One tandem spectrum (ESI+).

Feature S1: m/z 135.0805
53.9397 3
67.0549 3 C5H7+ loss of C4H4O
79.0548 19 C6H7+ loss of C3H4O
91.0548 14 C7H7+ loss of C2H4O
93.0704 5 C7H9+ loss of C2H2O
94.0294 4
94.0406 4
94.0656 9
95.0607 6
105.0705 8 C8H9+ loss of CH2O
107.0860 35 C8H11+ loss of CO
109.0650 5 C7H9O+ loss of C2H2
109.0765 14
126.9557 9
135.0804 100 precursor
Result: Ion formula C9H11O+; adduct and structure open. Retention time: 637 s.

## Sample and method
MS platform: Q Exactive
Study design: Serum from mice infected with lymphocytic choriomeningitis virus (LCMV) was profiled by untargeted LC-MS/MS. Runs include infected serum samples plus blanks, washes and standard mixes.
Run details: method: C18 RP UHPLC, Q Exactive, positive mode; run type: blank
Dataset: Lab Serum Samples 11122019
Repository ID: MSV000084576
